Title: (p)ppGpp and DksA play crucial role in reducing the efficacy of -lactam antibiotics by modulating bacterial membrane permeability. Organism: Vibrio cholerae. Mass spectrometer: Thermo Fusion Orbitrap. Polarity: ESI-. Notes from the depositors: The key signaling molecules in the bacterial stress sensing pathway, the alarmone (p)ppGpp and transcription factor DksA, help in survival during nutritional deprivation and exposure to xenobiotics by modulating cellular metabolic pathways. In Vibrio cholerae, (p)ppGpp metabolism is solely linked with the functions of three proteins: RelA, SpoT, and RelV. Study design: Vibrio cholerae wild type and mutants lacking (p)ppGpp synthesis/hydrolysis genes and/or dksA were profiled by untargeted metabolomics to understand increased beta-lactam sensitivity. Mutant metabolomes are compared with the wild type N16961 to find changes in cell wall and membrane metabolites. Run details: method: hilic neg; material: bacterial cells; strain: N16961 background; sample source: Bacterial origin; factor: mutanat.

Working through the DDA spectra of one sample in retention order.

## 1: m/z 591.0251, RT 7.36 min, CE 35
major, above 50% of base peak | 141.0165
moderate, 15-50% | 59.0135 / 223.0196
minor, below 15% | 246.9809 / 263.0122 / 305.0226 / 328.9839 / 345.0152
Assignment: Not annotated.

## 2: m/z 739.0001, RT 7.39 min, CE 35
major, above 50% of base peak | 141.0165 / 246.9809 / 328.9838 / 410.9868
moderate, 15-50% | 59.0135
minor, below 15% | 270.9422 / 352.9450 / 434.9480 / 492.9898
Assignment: No annotation.

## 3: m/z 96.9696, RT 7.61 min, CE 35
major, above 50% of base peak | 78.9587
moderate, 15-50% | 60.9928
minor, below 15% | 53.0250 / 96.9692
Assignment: The ion is H2O4P-. Possibly formed in the source.
Annotated peaks: 96.9692 = H2O4P- (precursor) | 78.9587 = O3P- (H2O lost)

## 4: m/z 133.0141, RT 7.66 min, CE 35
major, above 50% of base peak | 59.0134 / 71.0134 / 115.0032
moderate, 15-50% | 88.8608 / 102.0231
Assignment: The ion is C4H5O5-.
Annotated peaks: 115.0032 = C4H3O4- (H2O lost) | 71.0134 = C3H3O2- (CH2O3 lost) | 59.0134 = C2H3O2- (C2H2O3 lost)

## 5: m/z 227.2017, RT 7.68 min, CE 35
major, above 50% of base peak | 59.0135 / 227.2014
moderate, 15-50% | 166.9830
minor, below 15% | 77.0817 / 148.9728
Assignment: C14H27O2-; most likely C14H28O2 as [M-H]-. No structure assigned. Likely class: Fatty Acyls.
Chance of each structure for C14H28O2 [M-H]-: Dodecyl acetate, CCCCCCCCCCCCOC(C)=O 0.11 | Myristic acid, CCCCCCCCCCCCCC(=O)O 0.10 | none of these 0.79
Annotated peaks: 227.2014 = C14H27O2- (precursor) | 59.0135 = C2H3O2- (C12H24 lost)

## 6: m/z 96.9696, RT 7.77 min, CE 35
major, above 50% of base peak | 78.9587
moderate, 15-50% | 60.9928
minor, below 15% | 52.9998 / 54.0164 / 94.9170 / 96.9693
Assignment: The ion is H2O4P-. Possibly formed in the source.
Annotated peaks: 96.9693 = H2O4P- (precursor) | 78.9587 = O3P- (H2O lost)

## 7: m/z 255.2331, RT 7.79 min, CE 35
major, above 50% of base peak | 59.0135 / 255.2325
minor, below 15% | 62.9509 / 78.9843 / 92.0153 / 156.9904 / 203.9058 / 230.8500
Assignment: The ion is C16H31O2-.
Chance of each structure for C16H32O2 [M-H]-: tetradecan-2-yl acetate, CCCCCCCCCCCCC(C)OC(C)=O 0.07 | Tetradecyl acetate, CCCCCCCCCCCCCCOC(C)=O 0.06 | tetradecan-6-yl acetate, CCCCCCCCC(CCCCC)OC(C)=O 0.04 | tetradecan-7-yl acetate, CCCCCCCC(CCCCCC)OC(C)=O 0.03 | none of these 0.80
Annotated peaks: 255.2325 = C16H31O2- (precursor) | 59.0135 = C2H3O2- (C14H28 lost)

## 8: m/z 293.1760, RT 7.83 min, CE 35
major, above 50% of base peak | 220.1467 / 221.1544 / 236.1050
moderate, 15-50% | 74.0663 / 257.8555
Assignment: The ion is C17H25O4-. Likely class: Prenol lipids.
Annotated peaks: 236.1050 = C13H16O4-• | 221.1544 = C14H21O2- (C3H4O2 lost) | 220.1467 = C14H20O2-•

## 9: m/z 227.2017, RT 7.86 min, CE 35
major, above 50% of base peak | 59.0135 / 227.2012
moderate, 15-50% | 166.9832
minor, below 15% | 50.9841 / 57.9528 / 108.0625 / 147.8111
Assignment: C14H27O2-; most likely C14H28O2 as [M-H]-. No structure assigned.
Chance of each structure for C14H28O2 [M-H]-: Dodecyl acetate, CCCCCCCCCCCCOC(C)=O 0.25 | none of these 0.75
Annotated peaks: 227.2012 = C14H27O2- (precursor) | 59.0135 = C2H3O2- (C12H24 lost)

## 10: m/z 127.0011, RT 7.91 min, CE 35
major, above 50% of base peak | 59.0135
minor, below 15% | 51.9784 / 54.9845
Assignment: No annotation.

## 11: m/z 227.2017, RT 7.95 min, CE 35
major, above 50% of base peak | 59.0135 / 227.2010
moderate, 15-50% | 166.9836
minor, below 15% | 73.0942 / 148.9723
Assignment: C14H27O2-; most likely C14H28O2 as [M-H]-. No structure assigned. Likely class: Fatty Acyls.
Chance of each structure for C14H28O2 [M-H]-: Dodecyl acetate, CCCCCCCCCCCCOC(C)=O 0.11 | Myristic acid, CCCCCCCCCCCCCC(=O)O 0.10 | none of these 0.79
Annotated peaks: 227.2010 = C14H27O2- (precursor) | 59.0135 = C2H3O2- (C12H24 lost)

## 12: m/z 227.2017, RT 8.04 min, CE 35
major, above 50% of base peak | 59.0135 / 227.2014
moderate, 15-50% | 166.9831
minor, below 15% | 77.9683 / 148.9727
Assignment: C14H27O2-; most likely C14H28O2 as [M-H]-. No structure assigned. Likely class: Fatty Acyls.
Chance of each structure for C14H28O2 [M-H]-: Dodecyl acetate, CCCCCCCCCCCCOC(C)=O 0.11 | Myristic acid, CCCCCCCCCCCCCC(=O)O 0.10 | none of these 0.79
Annotated peaks: 227.2014 = C14H27O2- (precursor) | 59.0135 = C2H3O2- (C12H24 lost)

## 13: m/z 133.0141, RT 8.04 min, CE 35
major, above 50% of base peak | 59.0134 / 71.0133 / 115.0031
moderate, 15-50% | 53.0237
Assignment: The ion is C4H5O5-.
Annotated peaks: 115.0031 = C4H3O4- (H2O lost) | 71.0133 = C3H3O2- (CH2O3 lost) | 59.0134 = C2H3O2- (C2H2O3 lost)

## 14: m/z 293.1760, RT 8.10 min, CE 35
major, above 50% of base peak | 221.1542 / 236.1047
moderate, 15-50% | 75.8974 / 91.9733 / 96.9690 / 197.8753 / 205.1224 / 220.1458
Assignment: The ion is C17H25O4-.
Annotated peaks: 236.1047 = C13H16O4-• | 221.1542 = C14H21O2- (C3H4O2 lost) | 220.1458 = C14H20O2-• | 205.1224 = C13H17O2- (C4H8O2 lost)

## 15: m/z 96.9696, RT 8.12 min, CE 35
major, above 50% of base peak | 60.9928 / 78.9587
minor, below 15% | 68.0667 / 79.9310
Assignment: The ion is H2O4P-. Possibly formed in the source.
Annotated peaks: 78.9587 = O3P- (H2O lost)

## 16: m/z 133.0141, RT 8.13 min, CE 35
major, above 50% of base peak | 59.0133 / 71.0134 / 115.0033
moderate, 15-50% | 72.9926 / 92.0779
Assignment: The ion is C4H5O5-.
Annotated peaks: 115.0033 = C4H3O4- (H2O lost) | 72.9926 = C2HO3- (C2H4O2 lost) | 71.0134 = C3H3O2- (CH2O3 lost) | 59.0133 = C2H3O2- (C2H2O3 lost)

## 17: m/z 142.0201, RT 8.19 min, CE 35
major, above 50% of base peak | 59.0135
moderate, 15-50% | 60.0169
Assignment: No annotation.

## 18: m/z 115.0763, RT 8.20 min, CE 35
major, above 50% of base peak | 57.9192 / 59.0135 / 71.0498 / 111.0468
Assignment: The ion is C6H11O2-.
Annotated peaks: 71.0498 = C4H7O- (C2H4O lost) | 59.0135 = C2H3O2- (C4H8 lost)
